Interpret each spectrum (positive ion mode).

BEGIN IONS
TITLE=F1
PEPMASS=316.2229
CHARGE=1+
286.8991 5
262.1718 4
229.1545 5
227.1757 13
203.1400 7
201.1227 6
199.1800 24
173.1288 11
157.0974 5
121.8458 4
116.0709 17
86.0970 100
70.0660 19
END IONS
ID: Likely formula C15H29N3O4 ([M+H]+, ion C15H30N3O4+). Eluted at 380 s.
Peak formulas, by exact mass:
229.1545 C11H21N2O3+ loss of C4H9NO
227.1757 C12H23N2O2+ loss of C3H7NO2
203.1400 C9H19N2O3+ loss of C6H11NO
173.1288 C8H17N2O2+ loss of C7H13NO2
157.0974 C7H13N2O2+ loss of C8H17NO2
116.0709 C5H10NO2+
86.0970 C5H12N+
70.0660 C4H8N+

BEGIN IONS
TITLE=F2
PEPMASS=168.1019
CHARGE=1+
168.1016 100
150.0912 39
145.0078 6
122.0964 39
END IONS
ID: Likely formula C9H13NO2 ([M+H]+, ion C9H14NO2+). Eluted at 379 s.
Candidates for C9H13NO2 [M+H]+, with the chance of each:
3-(dimethylamino)-5-ethenyl-5-hydroxycyclopent-2-en-1-one, C=CC1(O)CC(N(C)C)=CC1=O 0.07
CC1=CC(C2CCCN2)OC1=O 0.06
O=C1CCC2=C1NCCCC2O (in silico) 0.03
none of these 0.84
Peak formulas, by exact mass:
168.1016 C9H14NO2+ precursor
150.0912 C9H12NO+ loss of H2O
122.0964 C8H12N+ loss of CH2O2

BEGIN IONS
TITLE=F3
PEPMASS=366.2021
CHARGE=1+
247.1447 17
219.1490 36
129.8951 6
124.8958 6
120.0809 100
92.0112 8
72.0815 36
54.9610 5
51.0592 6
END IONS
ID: Likely formula C18H27N3O5 ([M+H]+, ion C18H28N3O5+). Likely class: Polypeptides. Eluted at 401 s.
Candidates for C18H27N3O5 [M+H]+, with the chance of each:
Phe-Val-Thr, CC(C)C(NC(=O)C(N)Cc1ccccc1)C(=O)NC(C(=O)O)C(C)O 0.21
Val-Phe-Thr, CC(C)C(N)C(=O)NC(Cc1ccccc1)C(=O)NC(C(=O)O)C(C)O 0.06
none of these 0.73
Peak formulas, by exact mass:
247.1447 C14H19N2O2+ loss of C4H9NO3
219.1490 C13H19N2O+ loss of C5H9NO4
120.0809 C8H10N+
72.0815 C4H10N+

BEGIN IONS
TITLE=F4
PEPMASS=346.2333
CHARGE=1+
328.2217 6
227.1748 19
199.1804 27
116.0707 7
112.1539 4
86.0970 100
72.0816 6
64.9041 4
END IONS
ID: Likely formula C16H31N3O5 ([M+H]+, ion C16H32N3O5+). Likely class: Polypeptides. Eluted at 389 s.
Peak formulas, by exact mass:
199.1804 C11H23N2O+ loss of C5H9NO4
116.0707 C5H10NO2+
86.0970 C5H12N+
72.0816 C4H10N+

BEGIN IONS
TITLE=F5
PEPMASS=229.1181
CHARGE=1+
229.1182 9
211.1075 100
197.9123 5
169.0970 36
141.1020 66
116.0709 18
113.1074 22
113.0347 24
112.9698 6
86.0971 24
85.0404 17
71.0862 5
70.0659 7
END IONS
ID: Likely formula C10H16N2O4 ([M+H]+, ion C10H17N2O4+). Likely class: Carboxylic acids and derivatives. Eluted at 389 s.
Candidates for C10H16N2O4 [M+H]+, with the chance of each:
CC(C)CC1NC(=O)C(CC(=O)O)NC1=O 0.17
2-(5-butan-2-yl-3,6-dioxopiperazin-2-yl)acetic acid, CCC(C)C1NC(=O)C(CC(=O)O)NC1=O (in silico) 0.04
none of these 0.79
Peak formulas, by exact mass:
229.1182 C10H17N2O4+ precursor
211.1075 C10H15N2O3+ loss of H2O
169.0970 C8H13N2O2+ loss of C2H4O2
141.1020 C7H13N2O+ loss of C3H4O3
116.0709 C5H10NO2+ loss of C5H7NO2
113.1074 C6H13N2+ loss of C4H4O4
113.0347 C4H5N2O2+ loss of C6H12O2
86.0971 C5H12N+ loss of C5H5NO4
85.0404 C3H5N2O+ loss of C7H12O3
71.0862 C5H11+ loss of C5H6N2O4
70.0659 C4H8N+ loss of C6H9NO4

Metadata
Instrument: Q Exactive
Material: sewage sludge
Method: iterative inclusion list acquisition
Study: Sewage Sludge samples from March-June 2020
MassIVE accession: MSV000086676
